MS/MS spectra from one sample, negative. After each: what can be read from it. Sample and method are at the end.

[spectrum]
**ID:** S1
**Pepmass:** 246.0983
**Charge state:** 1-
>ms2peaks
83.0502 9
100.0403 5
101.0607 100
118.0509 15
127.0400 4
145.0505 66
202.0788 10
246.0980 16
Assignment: The ion is C10H16NO6-. Likely class: Carboxylic acids and derivatives.
Peak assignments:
  m/z 83.0502 C5H7O-
  m/z 100.0403 C4H6NO2-
  m/z 101.0607 C5H9O2-
  m/z 118.0509 C4H8NO3-
  m/z 127.0400 C6H7O3-
  m/z 145.0505 C6H9O4-
  m/z 246.0980 precursor

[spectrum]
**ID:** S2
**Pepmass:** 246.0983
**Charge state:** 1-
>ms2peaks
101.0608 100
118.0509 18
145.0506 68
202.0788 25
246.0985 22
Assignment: Ion C10H16NO6-, likely [M-H]- of C10H17NO6; structure open.
Possible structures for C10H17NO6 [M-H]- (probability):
  NC(CCOC(=O)CCCCC(=O)O)C(=O)O (in silico): 16%
  none of these: 84%
Peak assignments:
  m/z 101.0608 C5H9O2-
  m/z 118.0509 C4H8NO3-
  m/z 145.0506 C6H9O4-
  m/z 246.0985 precursor

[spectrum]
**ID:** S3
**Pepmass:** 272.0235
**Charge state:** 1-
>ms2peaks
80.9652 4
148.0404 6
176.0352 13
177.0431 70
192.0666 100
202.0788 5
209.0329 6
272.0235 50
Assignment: The ion is C10H10NO6S-.
Peak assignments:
  m/z 80.9652 HO3S-
  m/z 148.0404 C8H6NO2-
  m/z 176.0352 C9H6NO3- (loss of CH4O3S)
  m/z 177.0431 C9H7NO3-•
  m/z 192.0666 C10H10NO3- (loss of SO3)
  m/z 272.0235 precursor

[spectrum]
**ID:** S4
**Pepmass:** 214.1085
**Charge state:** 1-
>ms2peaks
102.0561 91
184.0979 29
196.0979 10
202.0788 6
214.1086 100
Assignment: Ion C10H16NO4-, likely [M-H]- of C10H17NO4; structure open.
Possible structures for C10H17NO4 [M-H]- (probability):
  Fuscoatramide, CC(=CC(=O)NCCCC(=O)O)CCO: 33%
  none of these: 67%
Peak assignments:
  m/z 102.0561 C4H8NO2-
  m/z 184.0979 C9H14NO3- (loss of CH2O)
  m/z 196.0979 C10H14NO3- (loss of H2O)
  m/z 214.1086 precursor

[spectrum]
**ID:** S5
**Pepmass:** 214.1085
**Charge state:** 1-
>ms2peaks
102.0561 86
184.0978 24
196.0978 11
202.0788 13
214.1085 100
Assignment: Ion C10H16NO4-, likely [M-H]- of C10H17NO4; structure open.
Possible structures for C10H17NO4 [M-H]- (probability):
  Fuscoatramide, CC(=CC(=O)NCCCC(=O)O)CCO: 33%
  none of these: 67%
Peak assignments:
  m/z 102.0561 C4H8NO2-
  m/z 184.0978 C9H14NO3- (loss of CH2O)
  m/z 196.0978 C10H14NO3- (loss of H2O)
  m/z 214.1085 precursor

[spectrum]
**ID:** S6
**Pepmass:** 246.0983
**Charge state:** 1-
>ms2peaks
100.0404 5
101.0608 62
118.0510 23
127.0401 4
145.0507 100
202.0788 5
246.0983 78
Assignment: The ion is C10H16NO6-. Likely class: Carboxylic acids and derivatives.
Peak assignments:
  m/z 100.0404 C4H6NO2-
  m/z 101.0608 C5H9O2-
  m/z 118.0510 C4H8NO3-
  m/z 127.0401 C6H7O3-
  m/z 145.0507 C6H9O4-
  m/z 246.0983 precursor

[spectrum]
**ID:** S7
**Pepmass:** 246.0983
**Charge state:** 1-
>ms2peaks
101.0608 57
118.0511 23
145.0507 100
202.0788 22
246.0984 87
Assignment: Ion C10H16NO6-, likely [M-H]- of C10H17NO6; structure open.
Possible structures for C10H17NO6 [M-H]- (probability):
  NC(CCOC(=O)CCCCC(=O)O)C(=O)O (in silico): 16%
  none of these: 84%
Peak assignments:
  m/z 101.0608 C5H9O2-
  m/z 118.0511 C4H8NO3-
  m/z 145.0507 C6H9O4-
  m/z 246.0984 precursor

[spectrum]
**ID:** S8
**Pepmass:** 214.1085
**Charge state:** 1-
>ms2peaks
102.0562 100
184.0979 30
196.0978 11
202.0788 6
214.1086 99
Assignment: Ion C10H16NO4-, likely [M-H]- of C10H17NO4; structure open.
Possible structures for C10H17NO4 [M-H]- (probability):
  Fuscoatramide, CC(=CC(=O)NCCCC(=O)O)CCO: 33%
  none of these: 67%
Peak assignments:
  m/z 102.0562 C4H8NO2-
  m/z 184.0979 C9H14NO3- (loss of CH2O)
  m/z 196.0978 C10H14NO3- (loss of H2O)
  m/z 214.1086 precursor

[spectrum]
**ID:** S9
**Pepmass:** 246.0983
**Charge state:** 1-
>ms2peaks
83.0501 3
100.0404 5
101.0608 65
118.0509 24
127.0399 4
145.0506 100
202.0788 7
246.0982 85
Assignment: The ion is C10H16NO6-.
Peak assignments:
  m/z 100.0404 C4H6NO2-
  m/z 101.0608 C5H9O2-
  m/z 118.0509 C4H8NO3-
  m/z 127.0399 C6H7O3-
  m/z 145.0506 C6H9O4-
  m/z 246.0982 precursor

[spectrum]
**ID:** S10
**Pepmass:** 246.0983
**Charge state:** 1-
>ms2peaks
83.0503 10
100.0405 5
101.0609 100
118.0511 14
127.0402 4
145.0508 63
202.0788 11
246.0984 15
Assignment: The ion is C10H16NO6-.
Peak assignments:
  m/z 83.0503 C5H7O-
  m/z 100.0405 C4H6NO2-
  m/z 101.0609 C5H9O2-
  m/z 118.0511 C4H8NO3-
  m/z 127.0402 C6H7O3-
  m/z 145.0508 C6H9O4-
  m/z 246.0984 precursor

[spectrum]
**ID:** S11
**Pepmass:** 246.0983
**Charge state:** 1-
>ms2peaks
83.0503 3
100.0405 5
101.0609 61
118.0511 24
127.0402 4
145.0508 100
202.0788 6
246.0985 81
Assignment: The ion is C10H16NO6-.
Peak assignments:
  m/z 100.0405 C4H6NO2-
  m/z 101.0609 C5H9O2-
  m/z 118.0511 C4H8NO3-
  m/z 145.0508 C6H9O4-
  m/z 246.0985 precursor

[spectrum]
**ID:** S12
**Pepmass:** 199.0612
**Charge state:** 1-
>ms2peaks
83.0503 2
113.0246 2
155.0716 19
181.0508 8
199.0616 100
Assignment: The ion is C9H11O5-.
Peak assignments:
  m/z 83.0503 C5H7O-
  m/z 113.0246 C5H5O3- (loss of C4H6O2)
  m/z 155.0716 C8H11O3- (loss of CO2)
  m/z 181.0508 C9H9O4- (loss of H2O)
  m/z 199.0616 precursor

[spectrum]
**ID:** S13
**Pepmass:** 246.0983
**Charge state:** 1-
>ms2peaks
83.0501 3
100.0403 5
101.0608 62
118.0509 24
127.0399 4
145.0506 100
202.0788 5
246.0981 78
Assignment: The ion is C10H16NO6-.
Peak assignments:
  m/z 100.0403 C4H6NO2-
  m/z 101.0608 C5H9O2-
  m/z 118.0509 C4H8NO3-
  m/z 127.0399 C6H7O3-
  m/z 145.0506 C6H9O4-
  m/z 246.0981 precursor

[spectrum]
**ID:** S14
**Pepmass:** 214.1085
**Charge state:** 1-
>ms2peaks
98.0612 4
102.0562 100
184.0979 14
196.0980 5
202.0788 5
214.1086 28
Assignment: The ion is C10H16NO4-.
Peak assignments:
  m/z 102.0562 C4H8NO2-
  m/z 184.0979 C9H14NO3- (loss of CH2O)
  m/z 196.0980 C10H14NO3- (loss of H2O)
  m/z 214.1086 precursor

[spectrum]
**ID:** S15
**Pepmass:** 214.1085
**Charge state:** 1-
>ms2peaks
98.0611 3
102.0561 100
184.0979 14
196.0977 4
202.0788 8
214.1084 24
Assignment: The ion is C10H16NO4-.
Peak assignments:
  m/z 102.0561 C4H8NO2-
  m/z 184.0979 C9H14NO3- (loss of CH2O)
  m/z 196.0977 C10H14NO3- (loss of H2O)
  m/z 214.1084 precursor

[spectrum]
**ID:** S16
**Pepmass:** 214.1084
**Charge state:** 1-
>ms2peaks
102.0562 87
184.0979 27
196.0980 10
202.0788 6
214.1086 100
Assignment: Ion C10H16NO4-, likely [M-H]- of C10H17NO4; structure open.
Possible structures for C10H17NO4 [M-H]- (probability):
  Fuscoatramide, CC(=CC(=O)NCCCC(=O)O)CCO: 33%
  none of these: 67%
Peak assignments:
  m/z 102.0562 C4H8NO2-
  m/z 184.0979 C9H14NO3- (loss of CH2O)
  m/z 196.0980 C10H14NO3- (loss of H2O)
  m/z 214.1086 precursor

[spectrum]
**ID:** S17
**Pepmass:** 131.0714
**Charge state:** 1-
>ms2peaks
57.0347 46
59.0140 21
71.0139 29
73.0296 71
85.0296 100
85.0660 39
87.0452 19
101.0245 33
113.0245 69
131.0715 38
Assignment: The ion is C6H11O3-.
Peak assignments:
  m/z 57.0347 C3H5O- (loss of C3H6O2)
  m/z 59.0140 C2H3O2- (loss of C4H8O)
  m/z 71.0139 C3H3O2- (loss of C3H8O)
  m/z 73.0296 C3H5O2- (loss of C3H6O)
  m/z 85.0296 C4H5O2- (loss of C2H6O)
  m/z 85.0660 C5H9O- (loss of CH2O2)
  m/z 87.0452 C4H7O2- (loss of C2H4O)
  m/z 101.0245 C4H5O3- (loss of C2H6)
  m/z 131.0715 precursor

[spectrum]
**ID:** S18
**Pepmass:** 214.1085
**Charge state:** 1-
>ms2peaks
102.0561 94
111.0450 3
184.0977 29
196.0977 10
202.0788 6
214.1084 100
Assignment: The ion is C10H16NO4-.
Peak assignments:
  m/z 102.0561 C4H8NO2-
  m/z 184.0977 C9H14NO3- (loss of CH2O)
  m/z 196.0977 C10H14NO3- (loss of H2O)
  m/z 214.1084 precursor

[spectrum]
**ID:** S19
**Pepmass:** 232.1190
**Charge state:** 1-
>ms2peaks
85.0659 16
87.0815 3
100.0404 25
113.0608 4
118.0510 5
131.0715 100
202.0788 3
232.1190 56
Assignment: The ion is C10H18NO5-.
Peak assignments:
  m/z 85.0659 C5H9O-
  m/z 100.0404 C4H6NO2-
  m/z 113.0608 C6H9O2-
  m/z 118.0510 C4H8NO3-
  m/z 131.0715 C6H11O3-
  m/z 232.1190 precursor

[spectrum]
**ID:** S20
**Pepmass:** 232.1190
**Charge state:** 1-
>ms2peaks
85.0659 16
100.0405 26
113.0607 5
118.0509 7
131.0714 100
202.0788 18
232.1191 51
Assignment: The ion is C10H18NO5-.
Peak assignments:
  m/z 85.0659 C5H9O-
  m/z 100.0405 C4H6NO2-
  m/z 113.0607 C6H9O2-
  m/z 118.0509 C4H8NO3-
  m/z 131.0714 C6H11O3-
  m/z 232.1191 precursor

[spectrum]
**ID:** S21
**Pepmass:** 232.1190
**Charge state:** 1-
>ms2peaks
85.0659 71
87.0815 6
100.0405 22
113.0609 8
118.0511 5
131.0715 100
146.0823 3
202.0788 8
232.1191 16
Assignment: The ion is C10H18NO5-.
Peak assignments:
  m/z 85.0659 C5H9O-
  m/z 87.0815 C5H11O-
  m/z 100.0405 C4H6NO2-
  m/z 113.0609 C6H9O2-
  m/z 118.0511 C4H8NO3-
  m/z 131.0715 C6H11O3-
  m/z 232.1191 precursor

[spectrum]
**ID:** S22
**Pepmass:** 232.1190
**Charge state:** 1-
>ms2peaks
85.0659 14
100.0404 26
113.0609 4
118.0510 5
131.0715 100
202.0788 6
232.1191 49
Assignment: The ion is C10H18NO5-.
Peak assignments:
  m/z 85.0659 C5H9O-
  m/z 100.0404 C4H6NO2-
  m/z 118.0510 C4H8NO3-
  m/z 131.0715 C6H11O3-
  m/z 232.1191 precursor

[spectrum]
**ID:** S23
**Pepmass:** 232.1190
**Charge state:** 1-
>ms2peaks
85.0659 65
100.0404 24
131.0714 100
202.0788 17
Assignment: The ion is C10H18NO5-.
Peak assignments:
  m/z 85.0659 C5H9O-
  m/z 100.0404 C4H6NO2-
  m/z 131.0714 C6H11O3-

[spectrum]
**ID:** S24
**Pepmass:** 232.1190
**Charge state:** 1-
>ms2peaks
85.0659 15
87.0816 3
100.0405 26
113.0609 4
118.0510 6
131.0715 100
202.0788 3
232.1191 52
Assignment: The ion is C10H18NO5-.
Peak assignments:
  m/z 85.0659 C5H9O-
  m/z 100.0405 C4H6NO2-
  m/z 113.0609 C6H9O2-
  m/z 118.0510 C4H8NO3-
  m/z 131.0715 C6H11O3-
  m/z 232.1191 precursor

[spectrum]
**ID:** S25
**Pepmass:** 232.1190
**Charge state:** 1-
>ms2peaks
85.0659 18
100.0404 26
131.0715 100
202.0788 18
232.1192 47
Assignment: The ion is C10H18NO5-.
Peak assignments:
  m/z 85.0659 C5H9O-
  m/z 100.0404 C4H6NO2-
  m/z 131.0715 C6H11O3-
  m/z 232.1192 precursor

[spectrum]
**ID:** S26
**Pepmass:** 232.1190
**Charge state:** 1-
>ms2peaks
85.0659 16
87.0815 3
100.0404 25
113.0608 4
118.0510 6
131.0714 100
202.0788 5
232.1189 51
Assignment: The ion is C10H18NO5-.
Peak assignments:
  m/z 85.0659 C5H9O-
  m/z 100.0404 C4H6NO2-
  m/z 113.0608 C6H9O2-
  m/z 118.0510 C4H8NO3-
  m/z 131.0714 C6H11O3-
  m/z 232.1189 precursor

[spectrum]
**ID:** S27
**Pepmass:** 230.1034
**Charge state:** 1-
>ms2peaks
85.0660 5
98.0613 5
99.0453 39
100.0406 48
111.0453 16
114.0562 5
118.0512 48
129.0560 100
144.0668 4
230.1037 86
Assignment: The ion is C10H16NO5-.
Peak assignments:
  m/z 85.0660 C5H9O-
  m/z 98.0613 C5H8NO-
  m/z 99.0453 C5H7O2-
  m/z 100.0406 C4H6NO2-
  m/z 111.0453 C6H7O2-
  m/z 114.0562 C5H8NO2-
  m/z 118.0512 C4H8NO3-
  m/z 129.0560 C6H9O3-
  m/z 144.0668 C6H10NO3- (loss of C4H6O2)
  m/z 230.1037 precursor

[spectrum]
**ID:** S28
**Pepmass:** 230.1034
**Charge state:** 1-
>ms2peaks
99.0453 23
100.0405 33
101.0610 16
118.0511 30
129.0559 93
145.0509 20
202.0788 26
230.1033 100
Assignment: The ion is C10H16NO5-.
Peak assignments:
  m/z 99.0453 C5H7O2-
  m/z 100.0405 C4H6NO2-
  m/z 101.0610 C5H9O2-
  m/z 118.0511 C4H8NO3-
  m/z 129.0559 C6H9O3-
  m/z 145.0509 C6H9O4- (loss of C4H7NO)
  m/z 230.1033 precursor

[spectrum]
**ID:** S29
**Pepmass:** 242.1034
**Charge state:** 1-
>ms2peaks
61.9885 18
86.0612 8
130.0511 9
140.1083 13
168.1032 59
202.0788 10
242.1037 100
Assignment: Formula only (level 4): ion C11H16NO5-; adduct uncertain.
Peak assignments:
  m/z 86.0612 C4H8NO-
  m/z 130.0511 C5H8NO3-
  m/z 140.1083 C8H14NO-
  m/z 168.1032 C9H14NO2- (loss of C2H2O3)
  m/z 242.1037 precursor

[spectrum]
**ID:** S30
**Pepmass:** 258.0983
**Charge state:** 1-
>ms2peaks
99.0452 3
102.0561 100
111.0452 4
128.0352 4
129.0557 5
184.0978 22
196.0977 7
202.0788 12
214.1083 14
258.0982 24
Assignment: The ion is C11H16NO6-.
Peak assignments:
  m/z 102.0561 C4H8NO2-
  m/z 111.0452 C6H7O2-
  m/z 128.0352 C5H6NO3-
  m/z 129.0557 C6H9O3-
  m/z 184.0978 C9H14NO3- (loss of C2H2O3)
  m/z 196.0977 C10H14NO3- (loss of CH2O3)
  m/z 214.1083 C10H16NO4- (loss of CO2)
  m/z 258.0982 precursor
